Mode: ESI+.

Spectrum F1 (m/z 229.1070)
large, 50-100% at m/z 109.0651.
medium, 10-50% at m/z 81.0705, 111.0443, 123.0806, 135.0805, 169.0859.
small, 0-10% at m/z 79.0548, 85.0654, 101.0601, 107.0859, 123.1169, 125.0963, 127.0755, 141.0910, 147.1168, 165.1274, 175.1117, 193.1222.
Ion C11H17O5+, likely [M+H]+ of C11H16O5; structure open. (p = 0.93). tR 5.2 min.
Peak formulas, by exact mass: 79.0548 C6H7+ | 81.0705 C6H9+ | 107.0859 C8H11+ | 109.0651 C7H9O+ | 111.0443 C6H7O2+ | 123.0806 C8H11O+ | 123.1169 C9H15+ | 127.0755 C7H11O2+ | 135.0805 C9H11O+ | 141.0910 C8H13O2+ | 169.0859 C9H13O3+

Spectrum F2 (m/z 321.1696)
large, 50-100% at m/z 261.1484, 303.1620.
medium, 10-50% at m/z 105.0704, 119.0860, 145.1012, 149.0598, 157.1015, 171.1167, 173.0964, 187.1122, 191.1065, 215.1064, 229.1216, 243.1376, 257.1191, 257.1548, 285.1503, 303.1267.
The ion is C18H25O5+. (p = 1.00). tR 4.9 min.
Peak formulas, by exact mass: 105.0704 C8H9+ | 119.0860 C9H11+ | 145.1012 C11H13+ | 149.0598 C9H9O2+ | 157.1015 C12H13+ | 171.1167 C13H15+ | 173.0964 C12H13O+ | 187.1122 C13H15O+ | 191.1065 C12H15O2+ | 215.1064 C14H15O2+ | 243.1376 C16H19O2+ | 257.1548 C17H21O2+ | 261.1484 C16H21O3+

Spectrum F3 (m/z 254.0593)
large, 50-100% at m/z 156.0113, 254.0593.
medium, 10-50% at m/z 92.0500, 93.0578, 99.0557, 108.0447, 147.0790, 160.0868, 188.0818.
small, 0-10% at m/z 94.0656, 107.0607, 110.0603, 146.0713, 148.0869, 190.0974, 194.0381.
Ion C10H12N3O3S+, likely [M+H]+ of C10H11N3O3S; structure open. (p = 1.00). tR 5.2 min.
Peak formulas, by exact mass: 92.0500 C6H6N+ | 93.0578 C6H7N+• | 99.0557 C4H7N2O+ | 108.0447 C6H6NO+ | 110.0603 C6H8NO+ | 146.0713 C8H8N3+ | 147.0790 C8H9N3+• | 156.0113 C6H6NO2S+ | 160.0868 C9H10N3+ | 188.0818 C10H10N3O+ | 254.0593 precursor

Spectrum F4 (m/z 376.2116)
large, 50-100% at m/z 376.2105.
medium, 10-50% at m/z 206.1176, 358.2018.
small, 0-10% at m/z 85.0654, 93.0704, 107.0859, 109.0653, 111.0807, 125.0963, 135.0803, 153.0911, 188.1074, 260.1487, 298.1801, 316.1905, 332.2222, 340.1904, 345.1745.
The ion is C21H30NO5+. (p = 1.00). tR 5.0 min.
Peak formulas, by exact mass: 93.0704 C7H9+ | 107.0859 C8H11+ | 109.0653 C7H9O+ | 125.0963 C8H13O+ | 135.0803 C9H11O+ | 153.0911 C9H13O2+ | 188.1074 C12H14NO+ | 206.1176 C12H16NO2+ | 260.1487 C12H22NO5+ | 298.1801 C19H24NO2+ | 316.1905 C19H26NO3+ | 332.2222 C20H30NO3+ | 340.1904 C21H26NO3+ | 358.2018 C21H28NO4+ | 376.2105 precursor

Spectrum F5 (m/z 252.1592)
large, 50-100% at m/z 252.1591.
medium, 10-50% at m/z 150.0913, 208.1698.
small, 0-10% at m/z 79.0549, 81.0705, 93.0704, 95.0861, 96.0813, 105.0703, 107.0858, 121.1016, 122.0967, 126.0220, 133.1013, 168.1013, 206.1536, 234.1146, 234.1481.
The ion is C14H22NO3+. (p = 0.98). tR 5.4 min.
Peak formulas, by exact mass: 79.0549 C6H7+ | 81.0705 C6H9+ | 93.0704 C7H9+ | 95.0861 C7H11+ | 96.0813 C6H10N+ | 105.0703 C8H9+ | 107.0858 C8H11+ | 122.0967 C8H12N+ | 150.0913 C9H12NO+ | 168.1013 C9H14NO2+ | 206.1536 C13H20NO+ | 208.1698 C13H22NO+ | 252.1591 precursor

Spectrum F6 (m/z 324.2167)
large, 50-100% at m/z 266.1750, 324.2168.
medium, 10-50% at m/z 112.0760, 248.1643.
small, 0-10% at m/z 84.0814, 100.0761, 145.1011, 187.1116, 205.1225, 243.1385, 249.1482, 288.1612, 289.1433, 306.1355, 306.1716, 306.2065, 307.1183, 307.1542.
The ion is C18H30NO4+. (p = 0.96). tR 5.1 min.
Peak formulas, by exact mass: 84.0814 C5H10N+ | 100.0761 C5H10NO+ | 112.0760 C6H10NO+ | 205.1225 C13H17O2+ | 248.1643 C15H22NO2+ | 249.1482 C15H21O3+ | 266.1750 C15H24NO3+ | 306.2065 C18H28NO3+ | 324.2168 precursor

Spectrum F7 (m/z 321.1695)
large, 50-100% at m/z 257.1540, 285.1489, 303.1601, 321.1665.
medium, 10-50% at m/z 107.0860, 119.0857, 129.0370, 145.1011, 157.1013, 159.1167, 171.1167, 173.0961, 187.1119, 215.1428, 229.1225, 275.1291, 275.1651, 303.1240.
Not annotated. tR 5.4 min.

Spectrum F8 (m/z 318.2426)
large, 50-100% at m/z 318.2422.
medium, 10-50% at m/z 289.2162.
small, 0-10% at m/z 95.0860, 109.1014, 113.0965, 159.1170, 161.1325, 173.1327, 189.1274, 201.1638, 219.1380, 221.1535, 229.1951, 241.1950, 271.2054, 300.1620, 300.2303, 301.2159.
Ion C20H32NO2+, likely [M+H]+ of C20H31NO2; structure open. (p = 0.79). tR 5.4 min.
Peak formulas, by exact mass: 95.0860 C7H11+ | 109.1014 C8H13+ | 113.0965 C7H13O+ | 159.1170 C12H15+ | 161.1325 C12H17+ | 173.1327 C13H17+ | 189.1274 C13H17O+ | 201.1638 C15H21+ | 219.1380 C14H19O2+ | 221.1535 C14H21O2+ | 229.1951 C17H25+ | 241.1950 C18H25+ | 271.2054 C19H27O+ | 289.2162 C19H29O2+ | 301.2159 C20H29O2+ | 318.2422 precursor

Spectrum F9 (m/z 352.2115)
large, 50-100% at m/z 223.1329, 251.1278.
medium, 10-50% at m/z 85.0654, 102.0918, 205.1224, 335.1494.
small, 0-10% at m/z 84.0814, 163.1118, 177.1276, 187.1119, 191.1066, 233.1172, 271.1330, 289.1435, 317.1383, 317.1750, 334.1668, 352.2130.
The ion is C19H30NO5+. (p = 1.00). tR 5.4 min.
Peak formulas, by exact mass: 85.0654 C5H9O+ | 163.1118 C11H15O+ | 177.1276 C12H17O+ | 187.1119 C13H15O+ | 191.1066 C12H15O2+ | 205.1224 C13H17O2+ | 223.1329 C13H19O3+ | 233.1172 C14H17O3+ | 251.1278 C14H19O4+ | 271.1330 C17H19O3+ | 289.1435 C17H21O4+ | 317.1750 C19H25O4+ | 352.2130 precursor

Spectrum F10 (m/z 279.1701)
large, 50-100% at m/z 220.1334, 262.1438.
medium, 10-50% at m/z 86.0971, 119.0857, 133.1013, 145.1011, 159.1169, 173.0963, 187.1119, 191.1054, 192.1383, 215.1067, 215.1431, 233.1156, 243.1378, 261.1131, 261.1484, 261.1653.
The ion is C15H23N2O3+. (p = 0.98). tR 5.1 min.
Peak formulas, by exact mass: 86.0971 C5H12N+ | 119.0857 C9H11+ | 145.1011 C11H13+ | 159.1169 C12H15+ | 173.0963 C12H13O+ | 187.1119 C13H15O+ | 192.1383 C12H18NO+ | 215.1067 C14H15O2+ | 220.1334 C13H18NO2+ | 262.1438 C15H20NO3+

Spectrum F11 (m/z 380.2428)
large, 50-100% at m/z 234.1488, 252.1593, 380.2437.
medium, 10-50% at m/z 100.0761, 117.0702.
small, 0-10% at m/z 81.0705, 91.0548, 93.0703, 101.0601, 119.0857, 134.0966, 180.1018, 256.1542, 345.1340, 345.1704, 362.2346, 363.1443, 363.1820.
The ion is C21H34NO5+. (p = 0.97). tR 5.2 min.
Peak formulas, by exact mass: 81.0705 C6H9+ | 91.0548 C7H7+ | 93.0703 C7H9+ | 100.0761 C5H10NO+ | 101.0601 C5H9O2+ | 117.0702 C9H9+ | 119.0857 C9H11+ | 134.0966 C9H12N+ | 180.1018 C10H14NO2+ | 234.1488 C14H20NO2+ | 252.1593 C14H22NO3+ | 256.1542 C13H22NO4+ | 380.2437 precursor

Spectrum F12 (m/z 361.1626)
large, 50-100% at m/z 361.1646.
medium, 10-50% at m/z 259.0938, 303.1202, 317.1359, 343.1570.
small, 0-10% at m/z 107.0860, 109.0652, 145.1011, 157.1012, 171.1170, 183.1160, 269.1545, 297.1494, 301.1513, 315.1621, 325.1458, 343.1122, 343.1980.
The ion is C18H26NaO6+. Another ion of the same compound would help confirm this. (p = 0.94). tR 4.9 min.
Peak formulas, by exact mass: 107.0860 C8H11+ | 109.0652 C7H9O+ | 145.1011 C11H13+ | 157.1012 C12H13+ | 171.1170 C13H15+ | 259.0938 C13H16NaO4+ | 269.1545 C18H21O2+ | 303.1202 C15H20NaO5+ | 317.1359 C16H22NaO5+ | 361.1646 precursor

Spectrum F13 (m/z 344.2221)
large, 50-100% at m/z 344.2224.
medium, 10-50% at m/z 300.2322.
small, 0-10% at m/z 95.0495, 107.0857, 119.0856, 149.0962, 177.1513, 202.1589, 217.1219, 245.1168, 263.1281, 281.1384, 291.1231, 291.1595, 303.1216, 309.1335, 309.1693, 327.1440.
The ion is C21H30NO3+. (p = 0.94). tR 5.2 min.
Peak formulas, by exact mass: 95.0495 C6H7O+ | 107.0857 C8H11+ | 119.0856 C9H11+ | 149.0962 C10H13O+ | 177.1513 C12H19N+• | 202.1589 C14H20N+ | 217.1219 C14H17O2+ | 245.1168 C15H17O3+ | 300.2322 C20H30NO+ | 344.2224 precursor

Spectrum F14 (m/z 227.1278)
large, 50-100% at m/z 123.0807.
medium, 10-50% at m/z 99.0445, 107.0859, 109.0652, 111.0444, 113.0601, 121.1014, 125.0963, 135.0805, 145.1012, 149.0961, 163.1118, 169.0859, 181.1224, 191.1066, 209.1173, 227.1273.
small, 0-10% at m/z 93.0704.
The ion is C12H19O4+. (p = 1.00). tR 5.0 min.
Peak formulas, by exact mass: 93.0704 C7H9+ | 99.0445 C5H7O2+ | 107.0859 C8H11+ | 109.0652 C7H9O+ | 111.0444 C6H7O2+ | 113.0601 C6H9O2+ | 123.0807 C8H11O+ | 125.0963 C8H13O+ | 135.0805 C9H11O+ | 145.1012 C11H13+ | 149.0961 C10H13O+ | 163.1118 C11H15O+ | 169.0859 C9H13O3+ | 181.1224 C11H17O2+ | 191.1066 C12H15O2+ | 209.1173 C12H17O3+ | 227.1273 precursor

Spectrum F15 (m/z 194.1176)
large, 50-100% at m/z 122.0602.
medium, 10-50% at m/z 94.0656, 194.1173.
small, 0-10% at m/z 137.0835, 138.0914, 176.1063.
The ion is C11H16NO2+. (p = 1.00). tR 5.3 min.
Peak formulas, by exact mass: 94.0656 C6H8N+ | 122.0602 C7H8NO+ | 138.0914 C8H12NO+ | 176.1063 C11H14NO+ | 194.1173 precursor

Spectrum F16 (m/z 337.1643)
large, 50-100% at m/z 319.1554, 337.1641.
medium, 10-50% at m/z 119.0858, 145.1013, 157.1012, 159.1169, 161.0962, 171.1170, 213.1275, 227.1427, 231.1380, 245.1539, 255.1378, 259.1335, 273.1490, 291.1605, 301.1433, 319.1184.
Ion C18H25O6+, likely [M+H]+ of C18H24O6; structure open. (p = 0.92). tR 5.1 min.
Peak formulas, by exact mass: 119.0858 C9H11+ | 145.1013 C11H13+ | 157.1012 C12H13+ | 159.1169 C12H15+ | 161.0962 C11H13O+ | 171.1170 C13H15+ | 213.1275 C15H17O+ | 227.1427 C16H19O+ | 231.1380 C15H19O2+ | 245.1539 C16H21O2+ | 255.1378 C17H19O2+ | 259.1335 C16H19O3+ | 273.1490 C17H21O3+ | 291.1605 C17H23O4+ | 301.1433 C18H21O4+ | 319.1554 C18H23O5+ | 337.1641 precursor

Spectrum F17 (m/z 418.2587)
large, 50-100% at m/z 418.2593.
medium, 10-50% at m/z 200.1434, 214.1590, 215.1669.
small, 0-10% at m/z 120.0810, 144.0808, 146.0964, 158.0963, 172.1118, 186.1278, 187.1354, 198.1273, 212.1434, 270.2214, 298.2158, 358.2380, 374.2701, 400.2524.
Ion formula probably C24H36NO5+. (p = 0.89). tR 5.1 min.
Peak formulas, by exact mass: 144.0808 C10H10N+ | 146.0964 C10H12N+ | 158.0963 C11H12N+ | 186.1278 C13H16N+ | 200.1434 C14H18N+ | 212.1434 C15H18N+ | 214.1590 C15H20N+ | 215.1669 C15H21N+• | 270.2214 C19H28N+ | 358.2380 C22H32NO3+ | 374.2701 C23H36NO3+ | 418.2593 precursor

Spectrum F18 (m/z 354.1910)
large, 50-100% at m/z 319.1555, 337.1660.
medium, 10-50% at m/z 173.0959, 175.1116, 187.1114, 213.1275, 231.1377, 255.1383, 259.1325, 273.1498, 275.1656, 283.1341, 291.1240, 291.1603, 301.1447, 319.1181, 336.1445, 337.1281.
Ion C18H28NO6+, likely [M+NH4]+ of C18H24O6; structure open. (p = 0.97). tR 5.3 min.
Peak formulas, by exact mass: 173.0959 C12H13O+ | 175.1116 C12H15O+ | 187.1114 C13H15O+ | 213.1275 C15H17O+ | 231.1377 C15H19O2+ | 255.1383 C17H19O2+ | 259.1325 C16H19O3+ | 273.1498 C17H21O3+ | 275.1656 C17H23O3+ | 283.1341 C18H19O3+ | 291.1240 C16H19O5+ | 291.1603 C17H23O4+ | 301.1447 C18H21O4+ | 319.1555 C18H23O5+ | 337.1660 C18H25O6+

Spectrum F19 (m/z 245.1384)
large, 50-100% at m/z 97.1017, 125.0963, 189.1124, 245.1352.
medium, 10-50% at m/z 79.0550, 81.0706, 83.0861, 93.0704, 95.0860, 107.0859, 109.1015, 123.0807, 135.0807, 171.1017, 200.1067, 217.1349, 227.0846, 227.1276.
Unknown. tR 5.0 min.

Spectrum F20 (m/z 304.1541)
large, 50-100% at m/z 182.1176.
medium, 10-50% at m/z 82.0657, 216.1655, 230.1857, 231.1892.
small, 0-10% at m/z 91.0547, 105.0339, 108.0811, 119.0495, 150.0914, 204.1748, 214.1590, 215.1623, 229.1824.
Ion C17H22NO4+, likely [M+H]+ of C17H21NO4; structure open. (p = 1.00). tR 5.3 min.
Candidates for C17H21NO4 [M+H]+, with the chance of each: 0.14 Cocaine, COC(=O)C1C(OC(=O)c2ccccc2)CC2CCC1N2C | 0.86 not listed
Peak formulas, by exact mass: 82.0657 C5H8N+ | 105.0339 C7H5O+ | 108.0811 C7H10N+ | 150.0914 C9H12NO+ | 182.1176 C10H16NO2+ | 214.1590 C15H20N+

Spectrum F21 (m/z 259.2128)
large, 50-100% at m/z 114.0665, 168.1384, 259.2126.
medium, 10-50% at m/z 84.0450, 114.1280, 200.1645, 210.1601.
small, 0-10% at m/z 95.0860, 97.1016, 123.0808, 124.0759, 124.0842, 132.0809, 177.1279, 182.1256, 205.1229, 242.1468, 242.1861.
Ion C12H27N4O2+, likely [M+H]+ of C12H26N4O2; structure open. Likely class: Carboxylic acids and derivatives. (p = 0.84). tR 5.2 min.
Peak formulas, by exact mass: 84.0450 C4H6NO+ | 97.1016 C7H13+ | 114.0665 C4H8N3O+ | 114.1280 C7H16N+ | 123.0808 C8H11O+ | 168.1384 C10H18NO+ | 200.1645 C11H22NO2+ | 210.1601 C11H20N3O+ | 242.1861 C12H24N3O2+ | 259.2126 precursor

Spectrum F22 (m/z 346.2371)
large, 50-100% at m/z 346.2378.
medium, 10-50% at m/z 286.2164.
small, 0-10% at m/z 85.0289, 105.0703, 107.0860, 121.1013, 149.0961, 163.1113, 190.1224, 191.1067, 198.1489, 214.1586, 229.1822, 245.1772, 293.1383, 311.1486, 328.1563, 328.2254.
The ion is C21H32NO3+. (p = 0.98). tR 5.0 min.
Candidates for C21H31NO3 [M+H]+, with the chance of each: 0.07 CC(=O)OC1CCC2C3CCC4CC(=O)C(N)=CC4(C)C3CCC12C | 0.07 CC(=O)OC1CCC2(C)C(=CC(=NO)C3C4CCCC4(C)CCC32)C1 | 0.07 CC(=O)OC1CCC2(C)C(=CCC3C2CCC2(C)C(=NO)CCC32)C1 | 0.03 CC(=O)OC1CCC2C3CC=C4N(C)C(=O)CCC4(C)C3CCC12C | 0.76 not listed
Peak formulas, by exact mass: 85.0289 C4H5O2+ | 105.0703 C8H9+ | 107.0860 C8H11+ | 149.0961 C10H13O+ | 163.1113 C11H15O+ | 190.1224 C12H16NO+ | 191.1067 C12H15O2+ | 198.1489 C11H20NO2+ | 214.1586 C15H20N+ | 229.1822 C16H23N+• | 245.1772 C16H23NO+• | 286.2164 C19H28NO+ | 346.2378 precursor

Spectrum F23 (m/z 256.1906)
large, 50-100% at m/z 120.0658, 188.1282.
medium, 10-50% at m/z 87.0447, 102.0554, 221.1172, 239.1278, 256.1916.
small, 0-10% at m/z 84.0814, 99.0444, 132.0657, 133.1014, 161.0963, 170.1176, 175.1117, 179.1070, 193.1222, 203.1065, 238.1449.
The ion is C14H26NO3+. (p = 0.99). tR 5.1 min.
Peak formulas, by exact mass: 84.0814 C5H10N+ | 87.0447 C4H7O2+ | 102.0554 C4H8NO2+ | 120.0658 C4H10NO3+ | 132.0657 C5H10NO3+ | 170.1176 C9H16NO2+ | 175.1117 C12H15O+ | 179.1070 C11H15O2+ | 188.1282 C9H18NO3+ | 193.1222 C12H17O2+ | 256.1916 precursor

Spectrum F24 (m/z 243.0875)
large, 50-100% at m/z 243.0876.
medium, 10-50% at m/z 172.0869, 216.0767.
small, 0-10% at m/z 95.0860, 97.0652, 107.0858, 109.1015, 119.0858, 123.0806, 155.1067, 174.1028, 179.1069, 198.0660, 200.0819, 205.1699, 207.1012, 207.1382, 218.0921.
Best structure, with high confidence: lumichrome, Cc1cc2nc3[nH]c(=O)[nH]c(=O)c3nc2cc1C (C12H10N4O2, [M+H]+). Likely class: Pteridines and derivatives. (p = 0.90). tR 5.3 min.
Candidates for C12H10N4O2 [M+H]+, with the chance of each: 0.90 lumichrome, Cc1cc2nc3[nH]c(=O)[nH]c(=O)c3nc2cc1C | 0.10 not listed
Peak formulas, by exact mass: 119.0858 C9H11+ | 172.0869 C10H10N3+ | 198.0660 C11H8N3O+ | 200.0819 C11H10N3O+ | 216.0767 C11H10N3O2+ | 243.0876 precursor

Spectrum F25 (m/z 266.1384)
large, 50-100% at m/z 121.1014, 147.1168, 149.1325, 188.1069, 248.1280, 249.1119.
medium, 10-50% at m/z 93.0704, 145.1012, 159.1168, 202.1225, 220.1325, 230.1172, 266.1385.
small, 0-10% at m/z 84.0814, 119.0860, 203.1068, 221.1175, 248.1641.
The ion is C14H20NO4+. (p = 0.99). tR 5.0 min.
Peak formulas, by exact mass: 84.0814 C5H10N+ | 93.0704 C7H9+ | 119.0860 C9H11+ | 145.1012 C11H13+ | 147.1168 C11H15+ | 149.1325 C11H17+ | 159.1168 C12H15+ | 188.1069 C12H14NO+ | 202.1225 C13H16NO+ | 203.1068 C13H15O2+ | 221.1175 C13H17O3+ | 230.1172 C14H16NO2+ | 248.1280 C14H18NO3+ | 249.1119 C14H17O4+ | 266.1385 precursor

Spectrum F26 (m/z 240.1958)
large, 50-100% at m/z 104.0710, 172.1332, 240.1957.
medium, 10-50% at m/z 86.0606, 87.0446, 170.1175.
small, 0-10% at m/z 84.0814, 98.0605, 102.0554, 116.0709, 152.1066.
The ion is C14H26NO2+. (p = 1.00). tR 4.9 min.
Peak formulas, by exact mass: 86.0606 C4H8NO+ | 87.0446 C4H7O2+ | 98.0605 C5H8NO+ | 104.0710 C4H10NO2+ | 116.0709 C5H10NO2+ | 170.1175 C9H16NO2+ | 172.1332 C9H18NO2+ | 240.1957 precursor

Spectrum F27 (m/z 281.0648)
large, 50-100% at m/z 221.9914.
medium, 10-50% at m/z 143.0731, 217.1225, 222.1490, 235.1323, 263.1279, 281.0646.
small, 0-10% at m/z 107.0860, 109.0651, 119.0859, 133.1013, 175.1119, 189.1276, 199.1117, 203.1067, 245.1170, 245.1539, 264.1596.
The ion is C13H18BrN2+. (p = 0.99). tR 5.5 min.
Candidates for C13H18BrN2 [M]+, with the chance of each: 0.07 2-(5-bromo-1H-indol-3-yl)ethyl-trimethylazanium, C[N+](C)(C)CCc1c[nH]c2ccc(Br)cc12 | 0.06 C[N+](C)(C)CCc1c[nH]c2cc(Br)ccc12 (in silico) | 0.87 not listed
Peak formulas, by exact mass: 143.0731 C10H9N+• | 221.9914 C10H9BrN+ | 281.0646 precursor

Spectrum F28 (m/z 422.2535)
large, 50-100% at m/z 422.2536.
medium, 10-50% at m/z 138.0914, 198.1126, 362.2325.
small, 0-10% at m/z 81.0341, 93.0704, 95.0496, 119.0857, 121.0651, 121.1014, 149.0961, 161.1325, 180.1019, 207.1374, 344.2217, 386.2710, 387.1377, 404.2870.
The ion is C23H36NO6+. (p = 0.97). tR 5.2 min.
Peak formulas, by exact mass: 81.0341 C5H5O+ | 93.0704 C7H9+ | 95.0496 C6H7O+ | 119.0857 C9H11+ | 121.0651 C8H9O+ | 138.0914 C8H12NO+ | 149.0961 C10H13O+ | 161.1325 C12H17+ | 180.1019 C10H14NO2+ | 198.1126 C10H16NO3+ | 207.1374 C13H19O2+ | 344.2217 C21H30NO3+ | 362.2325 C21H32NO4+ | 422.2536 precursor

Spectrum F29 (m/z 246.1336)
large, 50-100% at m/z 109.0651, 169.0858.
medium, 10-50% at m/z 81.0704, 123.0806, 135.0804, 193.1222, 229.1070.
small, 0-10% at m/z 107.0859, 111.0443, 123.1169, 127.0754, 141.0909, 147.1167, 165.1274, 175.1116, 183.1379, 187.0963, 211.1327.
Ion C11H20NO5+, likely [M+NH4]+ of C11H16O5; structure open. (p = 0.99). tR 5.2 min.
Peak formulas, by exact mass: 81.0704 C6H9+ | 107.0859 C8H11+ | 109.0651 C7H9O+ | 111.0443 C6H7O2+ | 123.0806 C8H11O+ | 123.1169 C9H15+ | 135.0804 C9H11O+ | 141.0909 C8H13O2+ | 169.0858 C9H13O3+ | 187.0963 C9H15O4+ | 229.1070 C11H17O5+

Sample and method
Source given for the study: environmental samples
MS platform: Q Exactive
Run details: dose: 100 ng; time: 20 h; setting: coastal seawater pier; treatment: xenobiotic mix spike; storage ph: 7; material: seawater extracted on PPL resin
Title: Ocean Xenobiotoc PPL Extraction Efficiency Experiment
